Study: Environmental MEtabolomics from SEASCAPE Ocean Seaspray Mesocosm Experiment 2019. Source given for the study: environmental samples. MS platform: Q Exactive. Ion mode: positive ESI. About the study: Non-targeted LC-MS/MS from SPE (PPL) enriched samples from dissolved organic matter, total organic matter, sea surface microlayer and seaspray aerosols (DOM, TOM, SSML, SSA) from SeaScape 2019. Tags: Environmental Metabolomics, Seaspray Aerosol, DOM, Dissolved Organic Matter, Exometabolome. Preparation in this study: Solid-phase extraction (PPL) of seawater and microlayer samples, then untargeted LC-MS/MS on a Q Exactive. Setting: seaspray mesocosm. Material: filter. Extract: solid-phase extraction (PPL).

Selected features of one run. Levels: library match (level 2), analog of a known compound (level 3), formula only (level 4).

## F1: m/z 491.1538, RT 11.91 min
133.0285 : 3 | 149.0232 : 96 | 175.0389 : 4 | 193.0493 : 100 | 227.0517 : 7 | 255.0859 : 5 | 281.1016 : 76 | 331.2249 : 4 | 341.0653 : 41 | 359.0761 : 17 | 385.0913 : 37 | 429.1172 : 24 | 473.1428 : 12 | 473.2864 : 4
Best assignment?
The ion is C24H27O11+. Class: Carboxylic acids and derivatives.
Assigned peaks: 149.0232 C8H5O3+ | 175.0389 C10H7O3+ | 193.0493 C10H9O4+ | 255.0859 C12H15O6+ | 281.1016 C14H17O6+ | 341.0653 C18H13O7+ | 359.0761 C18H15O8+ | 385.0913 C20H17O8+ | 429.1172 C22H21O9+ | 473.1428 C24H25O10+

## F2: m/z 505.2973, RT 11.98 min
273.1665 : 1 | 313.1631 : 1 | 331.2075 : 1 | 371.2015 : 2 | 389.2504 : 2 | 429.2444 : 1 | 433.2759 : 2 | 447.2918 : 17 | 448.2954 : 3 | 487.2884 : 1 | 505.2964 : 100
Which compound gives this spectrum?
C23H46NaO10+; most likely C23H46O10 as [M+Na]+. No structure assigned.
Chance of each structure for C23H46O10 [M+Na]+: CC(O)COC(C)COC(C)COC(C)COC(C)COC(C)COC(C)COCC(=O)O (in silico) 0.12 | CC(CO)OCC(C)OCC(C)OCC(C)OCC(C)OCC(C)OCC(C)OCC(=O)O (in silico) 0.07 | not listed 0.81
Assigned peaks: 273.1665 C12H26NaO5+ | 331.2075 C15H32NaO6+ | 389.2504 C18H38NaO7+ | 429.2444 C20H38NaO8+ | 433.2759 C20H42NaO8+ | 447.2918 C21H44NaO8+ | 487.2884 C23H44NaO9+ | 505.2964 precursor

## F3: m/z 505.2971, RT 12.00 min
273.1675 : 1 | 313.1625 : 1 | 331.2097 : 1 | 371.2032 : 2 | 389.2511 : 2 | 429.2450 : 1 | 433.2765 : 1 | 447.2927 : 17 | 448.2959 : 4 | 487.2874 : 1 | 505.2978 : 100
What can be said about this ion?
C23H46NaO10+; most likely C23H46O10 as [M+Na]+. No structure assigned.
Chance of each structure for C23H46O10 [M+Na]+: CC(O)COC(C)COC(C)COC(C)COC(C)COC(C)COC(C)COCC(=O)O (in silico) 0.12 | CC(CO)OCC(C)OCC(C)OCC(C)OCC(C)OCC(C)OCC(C)OCC(=O)O (in silico) 0.07 | not listed 0.81
Assigned peaks: 273.1675 C12H26NaO5+ | 331.2097 C15H32NaO6+ | 371.2032 C17H32NaO7+ | 389.2511 C18H38NaO7+ | 429.2450 C20H38NaO8+ | 433.2765 C20H42NaO8+ | 447.2927 C21H44NaO8+ | 505.2978 precursor

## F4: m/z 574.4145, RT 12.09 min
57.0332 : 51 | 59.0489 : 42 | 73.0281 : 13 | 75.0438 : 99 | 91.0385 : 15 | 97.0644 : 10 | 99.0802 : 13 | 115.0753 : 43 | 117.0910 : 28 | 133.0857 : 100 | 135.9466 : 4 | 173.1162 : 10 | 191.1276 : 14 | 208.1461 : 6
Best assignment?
C27H60NO11+; most likely C27H56O11 as [M+NH4]+. No structure assigned.
Assigned peaks: 57.0332 C3H5O+ | 59.0489 C3H7O+ | 73.0281 C3H5O2+ | 75.0438 C3H7O2+ | 91.0385 C3H7O3+ | 97.0644 C6H9O+ | 99.0802 C6H11O+ | 115.0753 C6H11O2+ | 117.0910 C6H13O2+ | 133.0857 C6H13O3+ | 173.1162 C9H17O3+ | 191.1276 C9H19O4+

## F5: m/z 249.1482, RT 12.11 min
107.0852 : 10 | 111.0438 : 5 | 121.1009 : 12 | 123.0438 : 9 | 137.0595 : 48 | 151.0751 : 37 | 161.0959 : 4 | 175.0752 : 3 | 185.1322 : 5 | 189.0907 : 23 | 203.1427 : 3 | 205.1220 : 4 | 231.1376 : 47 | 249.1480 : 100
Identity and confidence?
C15H21O3+; most likely C15H20O3 as [M+H]+. No structure assigned.
Assigned peaks: 107.0852 C8H11+ | 111.0438 C6H7O2+ | 121.1009 C9H13+ | 123.0438 C7H7O2+ | 137.0595 C8H9O2+ | 151.0751 C9H11O2+ | 161.0959 C11H13O+ | 175.0752 C11H11O2+ | 185.1322 C14H17+ | 189.0907 C12H13O2+ | 203.1427 C14H19O+ | 205.1220 C13H17O2+ | 231.1376 C15H19O2+ | 249.1480 precursor

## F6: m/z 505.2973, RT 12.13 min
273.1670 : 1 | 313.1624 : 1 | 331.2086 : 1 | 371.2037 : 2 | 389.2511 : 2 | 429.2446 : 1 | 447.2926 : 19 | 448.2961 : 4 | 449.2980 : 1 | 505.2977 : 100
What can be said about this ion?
C23H46NaO10+; most likely C23H46O10 as [M+Na]+. No structure assigned.
Chance of each structure for C23H46O10 [M+Na]+: CC(O)COC(C)COC(C)COC(C)COC(C)COC(C)COC(C)COCC(=O)O (in silico) 0.12 | CC(CO)OCC(C)OCC(C)OCC(C)OCC(C)OCC(C)OCC(C)OCC(=O)O (in silico) 0.07 | not listed 0.81
Assigned peaks: 273.1670 C12H26NaO5+ | 313.1624 C14H26NaO6+ | 331.2086 C15H32NaO6+ | 371.2037 C17H32NaO7+ | 389.2511 C18H38NaO7+ | 429.2446 C20H38NaO8+ | 447.2926 C21H44NaO8+ | 505.2977 precursor

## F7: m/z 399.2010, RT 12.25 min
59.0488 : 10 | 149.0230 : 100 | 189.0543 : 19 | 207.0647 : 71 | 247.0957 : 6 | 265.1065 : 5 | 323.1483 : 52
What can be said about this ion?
C20H31O8+; most likely C20H30O8 as [M+H]+. No structure assigned. Class: Benzene and substituted derivatives.
Chance of each structure for C20H30O8 [M+H]+: bis[2-(2-hydroxypropoxy)propyl] benzene-1,4-dicarboxylate, CC(O)COC(C)COC(=O)c1ccc(C(=O)OCC(C)OCC(C)O)cc1 0.21 | CC(O)COCC(C)OC(=O)c1ccc(C(=O)OC(C)COCC(C)O)cc1 0.08 | bis[3-(3-hydroxypropoxy)propyl] benzene-1,4-dicarboxylate, O=C(OCCCOCCCO)c1ccc(C(=O)OCCCOCCCO)cc1 0.06 | bis[3-(3-hydroxypropoxy)propyl] benzene-1,3-dicarboxylate, O=C(OCCCOCCCO)c1cccc(C(=O)OCCCOCCCO)c1 0.05 | not listed 0.60
Assigned peaks: 59.0488 C3H7O+ | 149.0230 C8H5O3+ | 189.0543 C11H9O3+ | 207.0647 C11H11O4+ | 265.1065 C14H17O5+ | 323.1483 C17H23O6+

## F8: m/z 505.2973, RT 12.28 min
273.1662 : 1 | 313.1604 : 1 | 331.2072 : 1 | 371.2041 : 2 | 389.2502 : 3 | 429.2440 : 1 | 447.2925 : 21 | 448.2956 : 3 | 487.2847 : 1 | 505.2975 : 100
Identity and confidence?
C23H46NaO10+; most likely C23H46O10 as [M+Na]+. No structure assigned.
Chance of each structure for C23H46O10 [M+Na]+: CC(O)COC(C)COC(C)COC(C)COC(C)COC(C)COC(C)COCC(=O)O (in silico) 0.12 | CC(CO)OCC(C)OCC(C)OCC(C)OCC(C)OCC(C)OCC(C)OCC(=O)O (in silico) 0.07 | not listed 0.81
Assigned peaks: 371.2041 C17H32NaO7+ | 389.2502 C18H38NaO7+ | 429.2440 C20H38NaO8+ | 447.2925 C21H44NaO8+ | 505.2975 precursor

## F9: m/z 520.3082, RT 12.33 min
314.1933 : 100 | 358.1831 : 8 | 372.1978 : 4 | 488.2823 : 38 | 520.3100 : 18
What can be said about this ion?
The ion is best explained as C29H46NO5S+.
Assigned peaks: 314.1933 C20H28NS+ | 358.1831 C21H28NO2S+ | 488.2823 C28H42NO4S+ | 520.3100 precursor

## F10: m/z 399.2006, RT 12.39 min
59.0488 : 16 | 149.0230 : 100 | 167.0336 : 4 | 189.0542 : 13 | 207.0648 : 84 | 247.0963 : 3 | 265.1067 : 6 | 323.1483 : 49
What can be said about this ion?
C20H31O8+; most likely C20H30O8 as [M+H]+. No structure assigned. Class: Benzene and substituted derivatives.
Chance of each structure for C20H30O8 [M+H]+: bis[2-(2-hydroxypropoxy)propyl] benzene-1,4-dicarboxylate, CC(O)COC(C)COC(=O)c1ccc(C(=O)OCC(C)OCC(C)O)cc1 0.21 | CC(O)COCC(C)OC(=O)c1ccc(C(=O)OC(C)COCC(C)O)cc1 0.08 | bis[3-(3-hydroxypropoxy)propyl] benzene-1,4-dicarboxylate, O=C(OCCCOCCCO)c1ccc(C(=O)OCCCOCCCO)cc1 0.06 | bis[3-(3-hydroxypropoxy)propyl] benzene-1,3-dicarboxylate, O=C(OCCCOCCCO)c1cccc(C(=O)OCCCOCCCO)c1 0.05 | not listed 0.60
Assigned peaks: 59.0488 C3H7O+ | 149.0230 C8H5O3+ | 167.0336 C8H7O4+ | 189.0542 C11H9O3+ | 207.0648 C11H11O4+ | 265.1067 C14H17O5+ | 323.1483 C17H23O6+

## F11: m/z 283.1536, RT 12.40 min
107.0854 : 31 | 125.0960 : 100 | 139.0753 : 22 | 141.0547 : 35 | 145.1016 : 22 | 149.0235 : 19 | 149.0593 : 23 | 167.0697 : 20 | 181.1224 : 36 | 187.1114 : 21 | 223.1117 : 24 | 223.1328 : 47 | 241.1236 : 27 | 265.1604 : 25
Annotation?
The ion is C15H23O5+.
Assigned peaks: 107.0854 C8H11+ | 125.0960 C8H13O+ | 139.0753 C8H11O2+ | 141.0547 C7H9O3+ | 145.1016 C11H13+ | 149.0235 C8H5O3+ | 149.0593 C9H9O2+ | 167.0697 C9H11O3+ | 181.1224 C11H17O2+ | 187.1114 C13H15O+ | 223.1328 C13H19O3+

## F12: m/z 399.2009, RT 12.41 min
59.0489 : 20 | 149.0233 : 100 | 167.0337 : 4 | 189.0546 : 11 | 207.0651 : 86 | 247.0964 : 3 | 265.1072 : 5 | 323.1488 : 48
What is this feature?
C20H31O8+; most likely C20H30O8 as [M+H]+. No structure assigned. Class: Benzene and substituted derivatives.
Chance of each structure for C20H30O8 [M+H]+: bis[2-(2-hydroxypropoxy)propyl] benzene-1,4-dicarboxylate, CC(O)COC(C)COC(=O)c1ccc(C(=O)OCC(C)OCC(C)O)cc1 0.21 | CC(O)COCC(C)OC(=O)c1ccc(C(=O)OC(C)COCC(C)O)cc1 0.08 | bis[3-(3-hydroxypropoxy)propyl] benzene-1,4-dicarboxylate, O=C(OCCCOCCCO)c1ccc(C(=O)OCCCOCCCO)cc1 0.06 | bis[3-(3-hydroxypropoxy)propyl] benzene-1,3-dicarboxylate, O=C(OCCCOCCCO)c1cccc(C(=O)OCCCOCCCO)c1 0.05 | not listed 0.60
Assigned peaks: 59.0489 C3H7O+ | 149.0233 C8H5O3+ | 167.0337 C8H7O4+ | 189.0546 C11H9O3+ | 207.0651 C11H11O4+ | 265.1072 C14H17O5+ | 323.1488 C17H23O6+

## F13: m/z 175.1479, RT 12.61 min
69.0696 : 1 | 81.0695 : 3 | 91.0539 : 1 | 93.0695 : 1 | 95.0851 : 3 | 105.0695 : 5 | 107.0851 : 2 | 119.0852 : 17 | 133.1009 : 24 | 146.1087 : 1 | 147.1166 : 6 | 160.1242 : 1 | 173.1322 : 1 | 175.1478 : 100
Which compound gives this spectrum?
The ion is C13H19+.
Assigned peaks: 69.0696 C5H9+ | 81.0695 C6H9+ | 95.0851 C7H11+ | 105.0695 C8H9+ | 107.0851 C8H11+ | 119.0852 C9H11+ | 133.1009 C10H13+ | 147.1166 C11H15+ | 175.1478 precursor

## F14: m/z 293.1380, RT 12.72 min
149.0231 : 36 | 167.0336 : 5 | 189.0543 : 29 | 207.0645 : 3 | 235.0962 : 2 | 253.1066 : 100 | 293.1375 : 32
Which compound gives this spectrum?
Ion formula probably C16H21O5+.
Assigned peaks: 149.0231 C8H5O3+ | 167.0336 C8H7O4+ | 189.0543 C11H9O3+ | 253.1066 C13H17O5+ | 293.1375 precursor

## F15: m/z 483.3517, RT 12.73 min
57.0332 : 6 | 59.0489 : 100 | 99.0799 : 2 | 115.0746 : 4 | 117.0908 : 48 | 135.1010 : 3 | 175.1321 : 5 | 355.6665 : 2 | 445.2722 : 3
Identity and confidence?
PPG (8), C24H50O9, [M+H]+, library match (level 2). SMILES CC(O)COC(C)COC(C)COC(C)COC(C)COC(C)COC(C)COC(C)CO. Class: Organooxygen compounds.
Assigned peaks: 57.0332 C3H5O+ | 59.0489 C3H7O+ | 99.0799 C6H11O+ | 115.0746 C6H11O2+ | 117.0908 C6H13O2+ | 175.1321 C9H19O3+

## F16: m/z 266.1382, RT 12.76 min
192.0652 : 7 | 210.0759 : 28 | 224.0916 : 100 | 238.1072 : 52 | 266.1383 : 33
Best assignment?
The ion is C14H20NO4+.
Assigned peaks: 192.0652 C10H10NO3+ | 210.0759 C10H12NO4+ | 224.0916 C11H14NO4+ | 238.1072 C12H16NO4+ | 266.1383 precursor

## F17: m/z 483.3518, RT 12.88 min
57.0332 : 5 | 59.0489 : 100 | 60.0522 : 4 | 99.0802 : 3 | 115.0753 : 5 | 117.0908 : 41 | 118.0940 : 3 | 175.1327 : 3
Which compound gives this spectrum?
Level 2: PPG (8) | C24H50O9 | [M+H]+ | CC(O)COC(C)COC(C)COC(C)COC(C)COC(C)COC(C)COC(C)CO. (Organooxygen compounds).
Assigned peaks: 57.0332 C3H5O+ | 59.0489 C3H7O+ | 99.0802 C6H11O+ | 115.0753 C6H11O2+ | 117.0908 C6H13O2+ | 175.1327 C9H19O3+

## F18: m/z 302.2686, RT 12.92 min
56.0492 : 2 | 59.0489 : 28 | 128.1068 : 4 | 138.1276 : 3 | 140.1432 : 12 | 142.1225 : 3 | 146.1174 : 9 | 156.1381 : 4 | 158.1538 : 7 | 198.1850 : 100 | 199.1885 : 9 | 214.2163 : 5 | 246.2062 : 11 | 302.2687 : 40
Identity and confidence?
The ion is C17H36NO3+.
Assigned peaks: 59.0489 C3H7O+ | 140.1432 C9H18N+ | 146.1174 C7H16NO2+ | 156.1381 C9H18NO+ | 158.1538 C9H20NO+ | 198.1850 C12H24NO+ | 214.2163 C13H28NO+ | 246.2062 C13H28NO3+ | 302.2687 precursor

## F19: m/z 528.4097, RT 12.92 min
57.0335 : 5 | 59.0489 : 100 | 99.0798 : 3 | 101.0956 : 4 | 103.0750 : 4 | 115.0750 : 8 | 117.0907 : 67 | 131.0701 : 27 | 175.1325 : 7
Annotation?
C26H58NO9+; most likely C26H54O9 as [M+NH4]+. No structure assigned. Class: Organooxygen compounds.
Chance of each structure for C26H54O9 [M+NH4]+: CCOC(C)COC(C)COC(C)COC(C)COC(C)COC(C)COC(C)COC(C)CO 0.35 | CCOCC(C)OCC(C)OCC(C)OCC(C)OCC(C)OCC(C)OCC(C)OCC(C)O 0.19 | not listed 0.46
Assigned peaks: 57.0335 C3H5O+ | 59.0489 C3H7O+ | 115.0750 C6H11O2+ | 117.0907 C6H13O2+ | 131.0701 C6H11O3+ | 175.1325 C9H19O3+

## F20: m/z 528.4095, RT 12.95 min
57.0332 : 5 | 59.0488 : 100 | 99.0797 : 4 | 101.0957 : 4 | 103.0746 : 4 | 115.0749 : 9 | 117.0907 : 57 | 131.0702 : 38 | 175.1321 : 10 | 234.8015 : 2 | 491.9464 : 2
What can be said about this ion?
C26H58NO9+; most likely C26H54O9 as [M+NH4]+. No structure assigned. Class: Organooxygen compounds.
Chance of each structure for C26H54O9 [M+NH4]+: CCOC(C)COC(C)COC(C)COC(C)COC(C)COC(C)COC(C)COC(C)CO 0.35 | CCOCC(C)OCC(C)OCC(C)OCC(C)OCC(C)OCC(C)OCC(C)OCC(C)O 0.19 | not listed 0.46
Assigned peaks: 57.0332 C3H5O+ | 59.0488 C3H7O+ | 99.0797 C6H11O+ | 101.0957 C6H13O+ | 103.0746 C5H11O2+ | 115.0749 C6H11O2+ | 117.0907 C6H13O2+ | 131.0702 C6H11O3+ | 175.1321 C9H19O3+

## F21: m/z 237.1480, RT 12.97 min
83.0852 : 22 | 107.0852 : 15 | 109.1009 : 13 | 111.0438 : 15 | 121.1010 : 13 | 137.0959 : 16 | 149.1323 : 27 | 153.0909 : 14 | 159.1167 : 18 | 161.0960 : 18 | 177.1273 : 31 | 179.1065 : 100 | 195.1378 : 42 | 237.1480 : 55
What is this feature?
C14H21O3+; most likely C14H20O3 as [M+H]+. No structure assigned.
Assigned peaks: 83.0852 C6H11+ | 107.0852 C8H11+ | 109.1009 C8H13+ | 111.0438 C6H7O2+ | 121.1010 C9H13+ | 137.0959 C9H13O+ | 149.1323 C11H17+ | 153.0909 C9H13O2+ | 159.1167 C12H15+ | 161.0960 C11H13O+ | 177.1273 C12H17O+ | 179.1065 C11H15O2+ | 195.1378 C12H19O2+ | 237.1480 precursor

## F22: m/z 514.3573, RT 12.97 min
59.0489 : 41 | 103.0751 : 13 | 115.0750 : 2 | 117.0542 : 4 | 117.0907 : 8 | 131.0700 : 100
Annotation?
C24H52NO10+; most likely C24H48O10 as [M+NH4]+. No structure assigned.
Chance of each structure for C24H48O10 [M+NH4]+: CC(O)COC(C)COC(C)COC(C)COC(C)COC(C)COC(C)COC(C)C(=O)O (in silico) 0.16 | CC(O)COC(C)COC(C)COC(C)C(=O)OC(C)COC(C)COC(C)COC(C)CO 0.08 | CC(O)COC(C)COC(C)COC(C)COC(C)COC(C)COC(C)COCCC(=O)O 0.04 | not listed 0.72
Assigned peaks: 59.0489 C3H7O+ | 103.0751 C5H11O2+ | 117.0907 C6H13O2+ | 131.0700 C6H11O3+

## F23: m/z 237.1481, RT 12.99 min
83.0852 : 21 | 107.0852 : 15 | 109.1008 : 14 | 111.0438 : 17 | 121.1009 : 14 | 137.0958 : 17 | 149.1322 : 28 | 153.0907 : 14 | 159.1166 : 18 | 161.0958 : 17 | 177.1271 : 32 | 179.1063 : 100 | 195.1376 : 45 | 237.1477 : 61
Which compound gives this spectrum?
The ion is C14H21O3+.
Assigned peaks: 83.0852 C6H11+ | 107.0852 C8H11+ | 109.1008 C8H13+ | 111.0438 C6H7O2+ | 121.1009 C9H13+ | 137.0958 C9H13O+ | 149.1322 C11H17+ | 153.0907 C9H13O2+ | 159.1166 C12H15+ | 161.0958 C11H13O+ | 177.1271 C12H17O+ | 179.1063 C11H15O2+ | 195.1376 C12H19O2+ | 237.1477 precursor

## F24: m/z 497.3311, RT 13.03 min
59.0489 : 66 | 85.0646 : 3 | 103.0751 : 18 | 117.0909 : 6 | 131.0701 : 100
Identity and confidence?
The ion is C24H49O10+.
Assigned peaks: 59.0489 C3H7O+ | 103.0751 C5H11O2+ | 117.0909 C6H13O2+ | 131.0701 C6H11O3+

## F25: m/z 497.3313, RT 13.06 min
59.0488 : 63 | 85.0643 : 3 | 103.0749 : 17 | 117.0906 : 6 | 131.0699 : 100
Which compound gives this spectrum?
The ion is C24H49O10+.
Assigned peaks: 59.0488 C3H7O+ | 103.0749 C5H11O2+ | 117.0906 C6H13O2+ | 131.0699 C6H11O3+

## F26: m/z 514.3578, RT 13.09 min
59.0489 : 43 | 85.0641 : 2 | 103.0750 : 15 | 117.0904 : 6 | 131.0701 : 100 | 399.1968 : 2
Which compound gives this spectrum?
C24H52NO10+; most likely C24H48O10 as [M+NH4]+. No structure assigned.
Chance of each structure for C24H48O10 [M+NH4]+: CC(O)COC(C)COC(C)COC(C)COC(C)COC(C)COC(C)COC(C)C(=O)O (in silico) 0.16 | CC(O)COC(C)COC(C)COC(C)C(=O)OC(C)COC(C)COC(C)COC(C)CO 0.08 | CC(O)COC(C)COC(C)COC(C)COC(C)COC(C)COC(C)COCCC(=O)O 0.04 | not listed 0.72
Assigned peaks: 59.0489 C3H7O+ | 103.0750 C5H11O2+ | 117.0904 C6H13O2+ | 131.0701 C6H11O3+

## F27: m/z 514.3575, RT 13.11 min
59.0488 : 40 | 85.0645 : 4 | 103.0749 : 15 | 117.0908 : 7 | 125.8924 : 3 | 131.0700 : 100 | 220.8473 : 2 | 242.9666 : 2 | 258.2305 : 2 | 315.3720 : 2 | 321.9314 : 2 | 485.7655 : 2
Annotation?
C24H52NO10+; most likely C24H48O10 as [M+NH4]+. No structure assigned.
Chance of each structure for C24H48O10 [M+NH4]+: CC(O)COC(C)COC(C)COC(C)COC(C)COC(C)COC(C)COC(C)C(=O)O (in silico) 0.16 | CC(O)COC(C)COC(C)COC(C)C(=O)OC(C)COC(C)COC(C)COC(C)CO 0.08 | CC(O)COC(C)COC(C)COC(C)COC(C)COC(C)COC(C)COCCC(=O)O 0.04 | not listed 0.72
Assigned peaks: 59.0488 C3H7O+ | 103.0749 C5H11O2+ | 117.0908 C6H13O2+ | 131.0700 C6H11O3+

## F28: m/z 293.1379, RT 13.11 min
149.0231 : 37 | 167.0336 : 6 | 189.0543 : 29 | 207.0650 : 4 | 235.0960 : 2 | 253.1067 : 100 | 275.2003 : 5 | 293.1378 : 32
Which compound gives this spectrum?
Ion formula probably C16H21O5+.
Assigned peaks: 149.0231 C8H5O3+ | 167.0336 C8H7O4+ | 189.0543 C11H9O3+ | 253.1067 C13H17O5+ | 293.1378 precursor

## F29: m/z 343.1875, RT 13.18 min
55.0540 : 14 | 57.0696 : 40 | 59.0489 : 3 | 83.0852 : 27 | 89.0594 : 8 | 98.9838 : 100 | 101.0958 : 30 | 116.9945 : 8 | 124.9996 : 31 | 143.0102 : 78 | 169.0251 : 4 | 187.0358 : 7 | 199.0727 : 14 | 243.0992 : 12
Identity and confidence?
C14H32O7P+; most likely C14H31O7P as [M+H]+. No structure assigned. Class: Organic phosphoric acids and derivatives.
Chance of each structure for C14H31O7P [M+H]+: bis(2-butoxyethyl) 2-hydroxyethyl phosphate, CCCCOCCOP(=O)(OCCO)OCCOCCCC 0.30 | CCCCOCCOCCOP(=O)(O)OCCOCCCC (in silico) 0.11 | not listed 0.59
Assigned peaks: 55.0540 C4H7+ | 57.0696 C4H9+ | 83.0852 C6H11+ | 89.0594 C4H9O2+ | 98.9838 H4O4P+ | 101.0958 C6H13O+ | 124.9996 C2H6O4P+ | 143.0102 C2H8O5P+ | 187.0358 C4H12O6P+ | 199.0727 C6H16O5P+ | 243.0992 C8H20O6P+

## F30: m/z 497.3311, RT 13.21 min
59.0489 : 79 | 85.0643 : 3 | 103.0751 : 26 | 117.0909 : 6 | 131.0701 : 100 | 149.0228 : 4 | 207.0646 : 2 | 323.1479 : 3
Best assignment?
The ion is C24H49O10+.
Assigned peaks: 59.0489 C3H7O+ | 103.0751 C5H11O2+ | 117.0909 C6H13O2+ | 131.0701 C6H11O3+
